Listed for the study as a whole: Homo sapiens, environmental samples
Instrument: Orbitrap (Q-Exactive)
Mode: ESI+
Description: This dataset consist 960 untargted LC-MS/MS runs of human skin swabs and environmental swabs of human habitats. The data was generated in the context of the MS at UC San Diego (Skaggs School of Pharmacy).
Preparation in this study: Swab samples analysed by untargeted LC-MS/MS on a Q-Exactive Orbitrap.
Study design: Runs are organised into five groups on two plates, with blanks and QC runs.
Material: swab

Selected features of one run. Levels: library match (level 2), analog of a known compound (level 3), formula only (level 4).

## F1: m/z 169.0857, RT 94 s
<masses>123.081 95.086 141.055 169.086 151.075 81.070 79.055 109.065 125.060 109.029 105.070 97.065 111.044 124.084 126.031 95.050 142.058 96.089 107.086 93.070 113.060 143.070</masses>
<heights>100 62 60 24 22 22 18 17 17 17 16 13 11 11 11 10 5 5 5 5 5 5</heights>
<assignment>"" "C7H11+" "C7H9O3+" "C9H13O3+ (precursor)" "C9H11O2+" "C6H9+" "C6H7+" "C7H9O+" "C7H9O2+" "C6H5O2+" "C8H9+" "C6H9O+" "C6H7O2+" "" "C6H6O3+•" "C6H7O+" "" "" "C8H11+" "C7H9+" "C6H9O2+" "C7H11O3+"</assignment>
Annotation: The ion is C9H13O3+.

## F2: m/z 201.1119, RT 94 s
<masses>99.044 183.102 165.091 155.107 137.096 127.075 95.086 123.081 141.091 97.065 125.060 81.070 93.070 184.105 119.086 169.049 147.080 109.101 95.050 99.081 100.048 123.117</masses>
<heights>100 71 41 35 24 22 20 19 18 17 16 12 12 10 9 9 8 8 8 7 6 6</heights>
<assignment>"C5H7O2+" "C10H15O3+" "C10H13O2+" "C9H15O2+" "C9H13O+" "C7H11O2+" "C7H11+" "" "C8H13O2+" "C6H9O+" "C7H9O2+" "C6H9+" "C7H9+" "" "C9H11+" "" "C10H11O+" "C8H13+" "C6H7O+" "C6H11O+" "" "C9H15+"</assignment>
Annotation: The ion is C10H17O4+.

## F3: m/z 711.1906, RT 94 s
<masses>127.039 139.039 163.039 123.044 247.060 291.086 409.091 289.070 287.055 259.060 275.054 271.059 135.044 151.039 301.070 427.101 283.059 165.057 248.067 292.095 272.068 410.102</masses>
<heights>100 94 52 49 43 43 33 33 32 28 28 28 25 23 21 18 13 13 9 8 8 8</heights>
<assignment>"C6H7O3+" "C7H7O3+" "C9H7O3+" "C7H7O2+" "C13H11O5+" "C15H15O6+" "C22H17O8+" "C15H13O6+" "C15H11O6+" "C14H11O5+" "C14H11O6+" "C15H11O5+" "C8H7O2+" "C8H7O3+" "C16H13O6+" "C22H19O9+" "C16H11O5+" "" "" "" "" ""</assignment>
Annotation: Likely formula C35H34O16 ([M+H]+, ion C35H35O16+).
Structure candidates for C35H34O16 [M+H]+, most likely first: 0.16 Oc1cc(O)c2c(c1)OC(c1ccc(O)c(O)c1)C(OC1OCC(O)C(O)C1O)C2c1c(O)cc(O)c2c1OC(c1ccc(O)c(O)c1)C(O)C2 (in silico); 0.06 Oc1cc(O)c2c(c1)OC(c1ccc(O)c(O)c1)C(O)C2c1c(OC2OCC(O)C(O)C2O)cc(O)c2c1OC(c1ccc(O)c(O)c1)C(O)C2; 0.78 none of these

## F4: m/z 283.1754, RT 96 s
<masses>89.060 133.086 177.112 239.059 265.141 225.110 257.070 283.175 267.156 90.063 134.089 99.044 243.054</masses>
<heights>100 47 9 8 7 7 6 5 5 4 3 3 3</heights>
<assignment>"C4H9O2+" "C6H13O3+" "C8H17O4+" "" "" "" "" "C12H27O7+ (precursor)" "" "" "" "" ""</assignment>
Annotation: [M+H]+ of C12H26O7. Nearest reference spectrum Hexaethylene glycol, C(CO)OCCOCCOCCOCCOCCO; the fit is partial, so an isomer is as likely.

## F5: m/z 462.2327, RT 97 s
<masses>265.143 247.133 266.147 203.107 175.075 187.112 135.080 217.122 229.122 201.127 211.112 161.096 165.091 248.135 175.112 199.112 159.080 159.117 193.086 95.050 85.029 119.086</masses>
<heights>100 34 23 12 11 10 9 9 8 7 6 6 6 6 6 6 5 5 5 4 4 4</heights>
<assignment>"C15H21O4+" "C15H19O3+" "" "C13H15O2+" "C11H11O2+" "C13H15O+" "" "C14H17O2+" "C15H17O2+" "C14H17O+" "C15H15O+" "C11H13O+" "C10H13O2+" "" "C12H15O+" "C14H15O+" "C11H11O+" "C12H15+" "C11H13O3+" "C6H7O+" "C4H5O2+" ""</assignment>
Annotation: Likely formula C21H32O10 ([M+NH4]+, ion C21H36NO10+).
Structure candidates for C21H32O10 [M+NH4]+, most likely first: 0.28 dihydrophaseic acid 4-O-glucoside, CC(C=CC1(O)C2(C)COC1(C)CC(OC1OC(CO)C(O)C(O)C1O)C2)=CC(=O)O; 0.05 CC1C2(OC3OC(CO)C(O)C(O)C3O)CC34CC(=O)OC3(CC(O)C4C)C1(C)CO2; 0.67 none of these

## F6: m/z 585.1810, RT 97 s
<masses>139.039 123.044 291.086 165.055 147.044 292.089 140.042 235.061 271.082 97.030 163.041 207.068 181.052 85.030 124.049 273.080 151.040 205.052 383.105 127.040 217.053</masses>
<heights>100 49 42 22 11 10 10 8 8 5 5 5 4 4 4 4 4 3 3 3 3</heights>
<assignment>"C7H7O3+" "C7H7O2+" "C15H15O6+" "C9H9O3+" "C9H7O2+" "" "" "C12H11O5+" "C12H15O7+" "" "" "" "" "" "" "" "" "" "" "" ""</assignment>
Annotation: Likely formula C26H32O15 ([M+H]+, ion C26H33O15+).

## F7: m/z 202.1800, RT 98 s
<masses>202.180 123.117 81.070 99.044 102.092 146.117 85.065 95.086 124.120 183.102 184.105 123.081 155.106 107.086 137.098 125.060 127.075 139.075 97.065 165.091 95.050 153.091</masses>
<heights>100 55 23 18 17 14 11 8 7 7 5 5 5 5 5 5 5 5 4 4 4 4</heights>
<assignment>"C11H24NO2+ (precursor)" "C9H15+" "C6H9+" "C5H7O2+" "" "" "C5H9O+" "C7H11+" "" "" "" "" "" "C8H11+" "" "" "" "" "C6H9O+" "" "C6H7O+" ""</assignment>
Annotation: The ion is C11H24NO2+.

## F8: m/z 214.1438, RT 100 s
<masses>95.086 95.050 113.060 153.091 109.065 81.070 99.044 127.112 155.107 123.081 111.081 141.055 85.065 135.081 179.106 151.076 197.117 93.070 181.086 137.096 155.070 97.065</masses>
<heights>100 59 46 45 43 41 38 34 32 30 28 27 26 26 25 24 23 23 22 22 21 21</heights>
<assignment>"C7H11+" "C6H7O+" "C6H9O2+" "C9H13O2+" "C7H9O+" "C6H9+" "C5H7O2+" "C8H15O+" "C9H15O2+" "" "C7H11O+" "C7H9O3+" "C5H9O+" "" "C11H15O2+" "C9H11O2+" "C11H17O3+" "C7H9+" "" "C9H13O+" "C8H11O3+" "C6H9O+"</assignment>
Annotation: The ion is C11H20NO3+.
